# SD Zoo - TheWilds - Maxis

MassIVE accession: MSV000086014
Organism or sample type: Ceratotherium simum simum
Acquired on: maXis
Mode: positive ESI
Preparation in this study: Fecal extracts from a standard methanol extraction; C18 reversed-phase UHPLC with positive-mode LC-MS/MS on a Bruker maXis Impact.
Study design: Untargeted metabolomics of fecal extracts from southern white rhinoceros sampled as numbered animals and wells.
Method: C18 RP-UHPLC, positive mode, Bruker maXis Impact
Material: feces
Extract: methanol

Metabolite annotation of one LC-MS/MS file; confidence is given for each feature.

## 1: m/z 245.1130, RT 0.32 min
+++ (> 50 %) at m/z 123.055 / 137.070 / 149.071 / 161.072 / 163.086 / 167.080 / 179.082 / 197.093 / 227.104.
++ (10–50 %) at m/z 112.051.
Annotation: Ion C10H17N2O5+, likely [M+H]+ of C10H16N2O5; structure open. Class: Diazines. Confidence 0.99.
Peak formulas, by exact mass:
  227.104 C10H15N2O4+
  197.093 C9H13N2O3+
  179.082 C9H11N2O2+
  163.086 C9H11N2O+
  161.072 C9H9N2O+
  149.071 C8H9N2O+
Chance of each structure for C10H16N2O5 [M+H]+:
  OCC(O)Cc1cnc(C(O)C(O)CO)cn1 (0.14)
  1-[6-(2,3-dihydroxypropyl)pyrazin-2-yl]propane-1,2,3-triol, OCC(O)Cc1cncc(C(O)C(O)CO)n1 (0.09)
  1-[6-(3,3-dihydroxypropyl)pyrazin-2-yl]propane-1,2,3-triol, OCC(O)C(O)c1cncc(CCC(O)O)n1 (0.04)
  not listed (0.73)

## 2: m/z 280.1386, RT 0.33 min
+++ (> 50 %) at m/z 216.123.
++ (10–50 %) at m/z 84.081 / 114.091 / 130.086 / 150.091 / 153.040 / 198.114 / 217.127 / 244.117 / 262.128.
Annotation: Ion C11H22NO7+, likely [M+H]+ of C11H21NO7; structure open. Class: Carboxylic acids and derivatives. Confidence 0.95.
Peak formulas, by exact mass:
  262.128 C11H20NO6+
  216.123 C10H18NO4+
  153.040 C4H9O6+
  150.091 C9H12NO+
  130.086 C6H12NO2+
  114.091 C6H12NO+
  84.081 C5H10N+
Chance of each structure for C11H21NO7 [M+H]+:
  CC(C)C(NCC(=O)C(O)C(O)C(O)CO)C(=O)O (0.22)
  N-(1-Deoxy-1-fructosyl)valine, CC(C)C(NCC1(O)OC(CO)C(O)C1O)C(=O)O (0.20)
  N-(1-deoxy-fructopyranos-1-yl)-valine betaine, CC(C)C(NCC1(O)OCC(O)C(O)C1O)C(=O)O (0.19)
  CC(C)C(NC(C=O)C(O)C(O)C(O)CO)C(=O)O (0.08)
  not listed (0.31)

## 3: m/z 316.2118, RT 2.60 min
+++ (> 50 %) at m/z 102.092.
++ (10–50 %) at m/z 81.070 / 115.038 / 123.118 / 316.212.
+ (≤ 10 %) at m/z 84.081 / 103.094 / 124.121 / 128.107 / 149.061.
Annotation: Ion C16H30NO5+, likely [M+H]+ of C16H29NO5; structure open. Class: Fatty Acyls. Confidence 0.90.
Peak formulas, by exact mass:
  316.212 C16H30NO5+ (precursor)
  128.107 C7H14NO+
  123.118 C9H15+
  102.092 C5H12NO+
  84.081 C5H10N+
  81.070 C6H9+
Chance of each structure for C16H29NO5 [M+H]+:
  COC(=O)CCC(=O)OCCN1C(C)(C)CC(O)CC1(C)C (0.11)
  CC1(C)CC(OC(=O)CCCC(=O)O)CC(C)(C)N1CCO (in silico) (0.03)
  COC(=O)CCC(=O)OC1CC(C)(C)N(CCO)C(C)(C)C1 (in silico) (0.03)
  not listed (0.83)

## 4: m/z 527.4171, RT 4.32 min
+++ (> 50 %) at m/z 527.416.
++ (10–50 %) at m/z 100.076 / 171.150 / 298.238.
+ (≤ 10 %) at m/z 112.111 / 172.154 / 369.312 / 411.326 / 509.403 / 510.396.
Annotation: Ion C28H55N4O5+, likely [M+H]+ of C28H54N4O5; structure open. Class: Fatty Acyls. Confidence 0.94.
Peak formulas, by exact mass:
  527.416 C28H55N4O5+ (precursor)
  411.326 C26H41N3O+•
  369.312 C21H41N2O3+
  298.238 C17H32NO3+
  171.150 C9H19N2O+
  112.111 C7H14N+
  100.076 C5H10NO+

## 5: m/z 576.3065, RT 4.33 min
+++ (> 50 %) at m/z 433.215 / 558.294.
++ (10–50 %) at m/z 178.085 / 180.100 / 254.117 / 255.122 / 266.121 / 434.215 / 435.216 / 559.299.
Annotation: Composition C33H42N3O6+; not identified further. This ion alone may not settle the call. Confidence 0.96.
Peak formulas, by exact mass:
  435.216 C27H31O5+
  433.215 C31H29O2+
  254.117 C16H16NO2+
  178.085 C10H12NO2+

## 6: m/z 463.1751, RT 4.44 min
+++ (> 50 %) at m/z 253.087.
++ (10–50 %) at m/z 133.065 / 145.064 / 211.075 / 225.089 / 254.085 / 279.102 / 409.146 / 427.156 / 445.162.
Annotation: Composition C27H27O7+; not identified further. Confidence 0.95.
Peak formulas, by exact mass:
  427.156 C27H23O5+
  279.102 C18H15O3+
  253.087 C16H13O3+
  211.075 C14H11O2+
  133.065 C9H9O+

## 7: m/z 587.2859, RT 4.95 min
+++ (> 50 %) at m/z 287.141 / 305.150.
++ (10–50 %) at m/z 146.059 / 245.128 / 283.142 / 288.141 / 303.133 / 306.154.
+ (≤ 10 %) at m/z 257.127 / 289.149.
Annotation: Ion C33H39N4O6+, likely [M+H]+ of C33H38N4O6; structure open. Class: Tetrapyrroles and derivatives. Confidence 0.95.
Peak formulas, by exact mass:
  305.150 C16H21N2O4+
  303.133 C16H19N2O4+
  287.141 C19H17N3+•
  283.142 C14H21NO5+•
  245.128 C14H17N2O2+
  146.059 C9H8NO+
Chance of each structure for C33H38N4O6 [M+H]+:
  CC=C1C(=Cc2[nH]c(C=c3[nH]c(=CC4=NC(=O)C(CC)=C4C)c(C)c3CCC(=O)O)c(CCC(=O)O)c2C)N=C(O)C1C (0.11)
  not listed (0.89)

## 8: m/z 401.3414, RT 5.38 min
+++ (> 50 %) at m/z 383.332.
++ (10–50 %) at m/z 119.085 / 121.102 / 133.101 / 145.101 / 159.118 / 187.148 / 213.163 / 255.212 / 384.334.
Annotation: Composition C27H45O2+; not identified further. Class: Steroids and steroid derivatives. Confidence 1.00.
Peak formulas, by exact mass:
  383.332 C27H43O+
  187.148 C14H19+
  159.118 C12H15+
  145.101 C11H13+
  133.101 C10H13+
  121.102 C9H13+
  119.085 C9H11+

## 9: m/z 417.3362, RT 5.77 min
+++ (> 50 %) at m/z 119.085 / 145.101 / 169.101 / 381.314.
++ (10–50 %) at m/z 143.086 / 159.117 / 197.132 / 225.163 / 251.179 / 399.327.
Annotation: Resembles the [M+H-2H2O]+ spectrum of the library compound (CC(CCCC(C)C1CCC2C3C(O)CC4CC(O)C(O)CC4(C)C3CC(O)C12C)C(=O)O, m/z 431.3156); the precursor differs by +H2 -O. 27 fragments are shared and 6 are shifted. Ion formula C27H45O3+. The formula is firmer than the structure.
Peak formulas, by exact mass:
  399.327 C27H43O2+
  381.314 C27H41O+
  225.163 C17H21+
  197.132 C15H17+
  169.101 C13H13+
  159.117 C12H15+
  145.101 C11H13+
  143.086 C11H11+
  119.085 C9H11+
